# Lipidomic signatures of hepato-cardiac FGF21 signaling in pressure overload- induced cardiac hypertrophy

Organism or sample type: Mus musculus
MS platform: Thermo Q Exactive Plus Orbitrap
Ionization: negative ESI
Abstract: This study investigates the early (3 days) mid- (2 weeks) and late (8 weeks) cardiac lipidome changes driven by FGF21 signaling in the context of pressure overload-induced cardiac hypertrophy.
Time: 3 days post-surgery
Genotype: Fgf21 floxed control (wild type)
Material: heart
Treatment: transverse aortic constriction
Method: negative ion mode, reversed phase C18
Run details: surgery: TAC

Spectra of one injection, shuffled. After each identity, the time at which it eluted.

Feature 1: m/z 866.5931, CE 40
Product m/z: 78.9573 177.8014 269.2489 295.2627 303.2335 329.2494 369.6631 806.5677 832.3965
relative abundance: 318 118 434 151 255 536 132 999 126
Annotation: Fragments are those of a phosphatidylcholine. Mass fits PC 39:5, C47H84NO8P, as [M+HCOO]-. RT = 8.1 min.
Assigned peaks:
269.2489: C17H33O2-
303.2335: C20H31O2-
329.2494: C22H33O2-
806.5677: C46H81NO8P-

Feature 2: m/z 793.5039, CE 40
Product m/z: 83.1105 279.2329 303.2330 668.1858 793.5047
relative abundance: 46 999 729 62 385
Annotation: Best ion formula, uncertain: C44H74O10P-. RT = 4.0 min.
Assigned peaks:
279.2329: C18H31O2-
303.2330: C20H31O2-
793.5047: C44H74O10P- precursor

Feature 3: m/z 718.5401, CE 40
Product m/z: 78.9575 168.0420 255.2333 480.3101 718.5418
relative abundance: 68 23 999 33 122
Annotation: The ion is C39H77NO8P-. (p = 1.00). RT = 8.7 min.
Assigned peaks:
255.2333: C16H31O2-
718.5418: C39H77NO8P- precursor

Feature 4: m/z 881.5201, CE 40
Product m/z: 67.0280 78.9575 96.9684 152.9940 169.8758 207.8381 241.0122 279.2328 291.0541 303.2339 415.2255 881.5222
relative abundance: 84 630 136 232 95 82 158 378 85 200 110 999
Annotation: Head-group and chain ions give phosphatidylinositol: PI 18:2_20:4, C47H79O13P, [M-H]-. RT = 4.4 min.
Assigned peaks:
241.0122: C6H10O8P-
279.2328: C18H31O2-
415.2255: C21H36O6P-
881.5222: C47H78O13P- precursor

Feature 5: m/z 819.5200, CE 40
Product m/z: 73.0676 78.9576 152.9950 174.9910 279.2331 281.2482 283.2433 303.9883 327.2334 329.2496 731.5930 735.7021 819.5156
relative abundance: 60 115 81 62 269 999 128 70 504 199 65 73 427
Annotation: phosphatidylglycerol (or its isomer BMP); PG 40:7; C46H77O10P; [M-H]-. Sum composition; the individual chains are not resolved. RT = 4.5 min.
Assigned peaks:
152.9950: C3H6O5P-
279.2331: C18H31O2-
281.2482: C18H33O2-
283.2433: C21H31-
327.2334: C22H31O2-
819.5156: C46H76O10P- precursor

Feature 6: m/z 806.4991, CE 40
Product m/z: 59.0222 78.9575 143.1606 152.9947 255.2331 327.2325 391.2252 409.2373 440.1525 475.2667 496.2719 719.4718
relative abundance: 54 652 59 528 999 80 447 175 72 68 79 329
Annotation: The ion is C44H73NO10P-. Class: Glycerophospholipids. (p = 1.00). RT = 5.1 min.
Assigned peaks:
255.2331: C16H31O2-
327.2325: C22H31O2-
391.2252: C19H36O6P-
409.2373: C26H33O4-
475.2667: C20H44O10P-

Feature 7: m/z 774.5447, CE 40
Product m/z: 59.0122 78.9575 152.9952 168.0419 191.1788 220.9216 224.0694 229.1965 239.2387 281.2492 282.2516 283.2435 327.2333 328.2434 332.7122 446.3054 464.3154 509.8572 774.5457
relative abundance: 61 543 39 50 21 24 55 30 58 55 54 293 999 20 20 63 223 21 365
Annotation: C45H77NO7P-; most likely C45H78NO7P as [M-H]-. No structure assigned. Class: Glycerophospholipids. (p = 0.93). RT = 7.2 min.
Assigned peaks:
224.0694: C7H15NO5P-
239.2387: C16H31O-
281.2492: C18H33O2-
283.2435: C21H31-
327.2333: C22H31O2-
774.5457: C45H77NO7P- precursor

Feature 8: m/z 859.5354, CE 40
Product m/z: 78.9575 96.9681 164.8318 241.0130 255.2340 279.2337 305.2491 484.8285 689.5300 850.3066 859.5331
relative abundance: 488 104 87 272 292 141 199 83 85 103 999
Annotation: phosphatidylinositol; PI 16:0_20:3; C45H81O13P; [M-H]-. RT = 5.8 min.
Assigned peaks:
279.2337: C18H31O2-
305.2491: C20H33O2-
859.5331: C45H80O13P- precursor

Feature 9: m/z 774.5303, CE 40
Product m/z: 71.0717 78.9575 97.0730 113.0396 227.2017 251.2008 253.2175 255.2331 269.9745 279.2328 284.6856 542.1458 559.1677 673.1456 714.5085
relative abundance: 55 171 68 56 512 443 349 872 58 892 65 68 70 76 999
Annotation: Fragments are those of a phosphatidylcholine. Mass fits PC 32:2, C40H76NO8P, as [M+HCOO]-. RT = 5.6 min.
Assigned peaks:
113.0396: C9H5-
227.2017: C14H27O2-
251.2008: C16H27O2-
253.2175: C16H29O2-
255.2331: C16H31O2-
279.2328: C18H31O2-
714.5085: C39H73NO8P-

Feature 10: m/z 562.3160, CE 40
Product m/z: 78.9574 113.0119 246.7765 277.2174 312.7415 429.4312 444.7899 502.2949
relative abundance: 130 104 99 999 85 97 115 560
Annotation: LPC 18:3, C26H48NO7P, [M+HCOO]-; lysophosphatidylcholine by its class-specific fragments. RT = 0.9 min.
Assigned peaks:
113.0119: C4H3NO3-•
277.2174: C18H29O2-
502.2949: C25H45NO7P-

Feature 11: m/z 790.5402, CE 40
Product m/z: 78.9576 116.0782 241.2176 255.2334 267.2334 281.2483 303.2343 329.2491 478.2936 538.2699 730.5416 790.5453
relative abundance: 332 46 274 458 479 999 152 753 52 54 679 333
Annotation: C45H77NO8P-; most likely C45H78NO8P as [M-H]-. No structure assigned. Class: Glycerophospholipids. (p = 0.98). RT = 7.9 min.
Assigned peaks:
241.2176: C15H29O2-
255.2334: C16H31O2-
267.2334: C17H31O2-
281.2483: C18H33O2-
329.2491: C22H33O2-
478.2936: C23H45NO7P-
790.5453: C45H77NO8P- precursor

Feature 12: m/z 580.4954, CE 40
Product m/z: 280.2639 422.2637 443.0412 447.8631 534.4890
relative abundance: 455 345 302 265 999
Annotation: The ion is C35H66NO5-. (p = 0.94). RT = 7.0 min.
Assigned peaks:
280.2639: C18H34NO-
534.4890: C34H64NO3-
